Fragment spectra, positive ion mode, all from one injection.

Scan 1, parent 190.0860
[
* 190.086 13.1 "C11H12NO2+ (precursor)"
* 172.075 28.3 "C11H10NO+ (loss of H2O)"
* 160.076 5.5 "C10H10NO+ (loss of CH2O)"
* 144.081 75.6 "C10H10N+ (loss of CH2O2)"
* 130.065 100.0 "C9H8N+ (loss of C2H4O2)"
* 118.065 24.9 "C8H8N+ (loss of C3H4O2)"
* 73.029 6.0
]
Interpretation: Level 3: related to the [M+H]+ ion of Indolelactic acid, O=C(O)C(O)Cc1c[nH]c2ccccc12, with -O (-15.9949 Da). That gives C11H11NO2 ([M+H]+). The scaffold is a hypothesis. Elutes at 112 s.

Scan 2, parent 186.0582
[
* 186.058 9.7 "C8H12NO2S+ (precursor)"
* 168.048 100.0 "C8H10NOS+ (loss of H2O)"
* 140.053 29.9 "C7H10NS+ (loss of CH2O2)"
* 139.045 59.1 "C7H9NS+•"
* 131.974 4.3
* 130.122 4.3
* 113.964 5.0 "C3NO2S+ (loss of C5H12)"
* 99.027 4.5 "C5H7S+ (loss of C3H5NO2)"
]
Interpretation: Ion C8H12NO2S+, likely [M+H]+ of C8H11NO2S; structure open. Elutes at 105 s.

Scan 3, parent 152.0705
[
* 152.070 100.0 "C8H10NO2+ (precursor)"
* 137.047 80.9 "C7H7NO2+•"
* 134.060 3.3 "C8H8NO+ (loss of H2O)"
* 110.060 4.6 "C6H8NO+ (loss of C2H2O)"
* 93.057 6.6
]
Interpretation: Composition C8H10NO2+; not identified further. Class: Benzene and substituted derivatives. Elutes at 110 s.

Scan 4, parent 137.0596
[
* 137.059 54.7 "C8H9O2+ (precursor)"
* 125.020 6.9
* 120.045 46.5
* 109.101 7.1
* 109.065 13.0 "C7H9O+ (loss of CO)"
* 105.034 57.0 "C7H5O+ (loss of CH4O)"
* 99.003 6.3
* 95.086 43.1
* 95.050 29.7 "C6H7O+ (loss of C2H2O)"
* 93.070 47.3 "C7H9+ (loss of CO2)"
* 92.058 7.9
* 91.055 100.0 "C7H7+ (loss of CH2O2)"
* 90.983 5.8
* 81.070 44.3 "C6H9+ (loss of C2O2)"
* 69.070 8.2
* 67.055 14.2 "C5H7+ (loss of C3H2O2)"
* 53.039 9.0 "C4H5+ (loss of C4H4O2)"
]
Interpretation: Composition C8H9O2+; not identified further. Elutes at 102 s.

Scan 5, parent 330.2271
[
* 316.664 5.0
* 195.226 5.0
* 74.097 100.0 "C4H12N+"
* 57.070 12.6 "C4H9+"
]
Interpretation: Composition C17H32NO5+; not identified further. Elutes at 102 s.

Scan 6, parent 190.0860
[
* 190.086 12.9 "C11H12NO2+ (precursor)"
* 172.075 29.6 "C11H10NO+ (loss of H2O)"
* 169.052 11.2
* 167.056 4.1
* 162.055 8.8 "C9H8NO2+ (loss of C2H4)"
* 160.076 4.1 "C10H10NO+ (loss of CH2O)"
* 151.976 4.2
* 144.081 77.4 "C10H10N+ (loss of CH2O2)"
* 130.065 100.0 "C9H8N+ (loss of C2H4O2)"
* 118.065 23.1 "C8H8N+ (loss of C3H4O2)"
]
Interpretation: Ion C11H12NO2+, likely [M+H]+ of C11H11NO2; structure open. Elutes at 68 s.
Ranked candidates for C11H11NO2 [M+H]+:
- 2-hydroxy-3-(1H-indol-3-yl)propanal, O=CC(O)Cc1c[nH]c2ccccc12 (25%)
- 2-hydroxy-3-(1H-indol-2-yl)propanal, O=CC(O)Cc1cc2ccccc2[nH]1 (5%)
- other (70%)

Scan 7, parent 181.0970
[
* 181.097 100.0 "C9H13N2O2+ (precursor)"
* 163.087 45.1 "C9H11N2O+ (loss of H2O)"
* 153.139 10.9
* 153.102 2.5 "C8H13N2O+ (loss of CO)"
* 137.107 2.2 "C8H13N2+ (loss of CO2)"
* 136.099 4.6 "C8H12N2+•"
* 135.092 43.2 "C8H11N2+ (loss of CH2O2)"
* 125.071 2.4 "C6H9N2O+ (loss of C3H4O)"
* 122.084 2.8
* 122.068 4.0
* 121.101 3.5
* 121.076 4.4 "C7H9N2+ (loss of C2H4O2)"
* 121.066 3.5 "C8H9O+ (loss of CH4N2O)"
* 107.086 2.3 "C8H11+ (loss of CH2N2O2)"
* 99.044 3.4 "C5H7O2+ (loss of C4H6N2)"
* 96.081 6.0 "C6H10N+ (loss of C3H3NO2)"
* 79.055 2.8 "C6H7+ (loss of C3H6N2O2)"
* 69.070 2.3 "C5H9+ (loss of C4H4N2O2)"
]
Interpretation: Composition C9H13N2O2+; not identified further. Elutes at 58 s.

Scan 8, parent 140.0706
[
* 140.070 20.2 "C7H10NO2+ (precursor)"
* 122.060 5.2 "C7H8NO+ (loss of H2O)"
* 116.966 35.8
* 113.060 10.0 "C6H9O2+ (loss of HCN)"
* 112.076 100.0 "C6H10NO+ (loss of CO)"
* 95.049 27.6 "C6H7O+ (loss of CH3NO)"
* 94.066 6.9 "C6H8N+ (loss of CH2O2)"
* 84.081 6.0 "C5H10N+ (loss of C2O2)"
* 80.945 8.0
* 69.070 26.7 "C5H9+ (loss of C2HNO2)"
* 69.034 47.1 "C4H5O+ (loss of C3H5NO)"
* 67.055 24.4 "C5H7+ (loss of C2H3NO2)"
]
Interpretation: Composition C7H10NO2+; not identified further. Elutes at 61 s.
Ranked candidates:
- 5-methyl-6-oxopiperidine-2-carboxylic acid, CC1CCC(C(=O)O)NC1=O as [M+H-H2O]+ (5%)
- 3,5-dimethyl-3H-pyridine-2,6-dione, CC1=CC(C)C(=O)NC1=O as [M+H]+ (3%)
- CCC1=C(C)C(=O)NC1=O as [M+H]+ (3%)
- other (89%)

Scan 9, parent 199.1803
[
* 199.180 25.4 "C11H23N2O+ (precursor)"
* 100.076 31.1 "C5H10NO+ (loss of C6H13N)"
* 83.086 7.8 "C6H11+ (loss of C5H12N2O)"
* 74.097 100.0 "C4H12N+ (loss of C7H11NO)"
* 72.045 7.4 "C3H6NO+ (loss of C8H17N)"
]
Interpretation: Ion C11H23N2O+, likely [M+H]+ of C11H22N2O; structure open. Elutes at 58 s.
Ranked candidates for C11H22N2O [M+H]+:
- 3-cyclohexyl-1,1-diethylurea, CCN(CC)C(=O)NC1CCCCC1 (20%)
- other (80%)

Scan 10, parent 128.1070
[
* 128.107 100.0 "C7H14NO+ (precursor)"
* 111.092 23.5
* 100.076 6.1 "C5H10NO+ (loss of C2H4)"
* 86.097 10.2 "C5H12N+ (loss of C2H2O)"
* 84.081 5.8 "C5H10N+ (loss of C2H4O)"
* 83.086 18.1 "C6H11+ (loss of CH3NO)"
* 82.065 3.8 "C5H8N+ (loss of C2H6O)"
* 72.081 78.6 "C4H10N+ (loss of C3H4O)"
* 72.045 5.0 "C3H6NO+ (loss of C4H8)"
* 70.066 10.6 "C4H8N+ (loss of C3H6O)"
* 69.935 3.8
* 69.070 11.8 "C5H9+ (loss of C2H5NO)"
* 60.045 19.3 "C2H6NO+ (loss of C5H8)"
* 58.066 6.1 "C3H8N+ (loss of C4H6O)"
* 58.029 18.6 "C2H4NO+ (loss of C5H10)"
* 57.070 7.9 "C4H9+ (loss of C3H5NO)"
* 55.935 7.1
* 55.055 17.3 "C4H7+ (loss of C3H7NO)"
]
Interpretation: Composition C7H14NO+; not identified further. Elutes at 61 s.

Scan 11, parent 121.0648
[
* 121.065 100.0 "C8H9O+ (precursor)"
* 116.967 4.9
* 115.970 18.3
* 105.070 8.0
* 103.054 13.3 "C8H7+ (loss of H2O)"
* 95.049 15.3 "C6H7O+ (loss of C2H2)"
* 93.070 24.4 "C7H9+ (loss of CO)"
* 91.055 22.2 "C7H7+ (loss of CH2O)"
* 80.050 5.7
* 79.949 6.6
* 79.055 9.7 "C6H7+ (loss of C2H2O)"
* 68.992 3.8
* 53.039 5.2 "C4H5+ (loss of C4H4O)"
]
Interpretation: Composition C8H9O+; not identified further. Elutes at 100 s.

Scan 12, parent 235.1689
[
* 235.168 100.0 "C15H23O2+ (precursor)"
* 190.058 5.9
* 179.107 33.9 "C11H15O2+ (loss of C4H8)"
* 57.071 41.7 "C4H9+ (loss of C11H14O2)"
* 55.905 4.8
* 51.895 4.5
]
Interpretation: Ion C15H23O2+, likely [M+H]+ of C15H22O2; structure open. Elutes at 88 s.
Ranked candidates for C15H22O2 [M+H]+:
- 3,5-Ditert-butyl-4-hydroxybenzaldehyde, CC(C)(C)c1cc(C=O)cc(C(C)(C)C)c1O (38%)
- 3,5-Di-tert-butylsalicylaldehyde, CC(C)(C)c1cc(C=O)c(O)c(C(C)(C)C)c1 (6%)
- other (56%)

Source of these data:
Organism: Streptomyces sp.
Instrument: Q Exactive HF
Project: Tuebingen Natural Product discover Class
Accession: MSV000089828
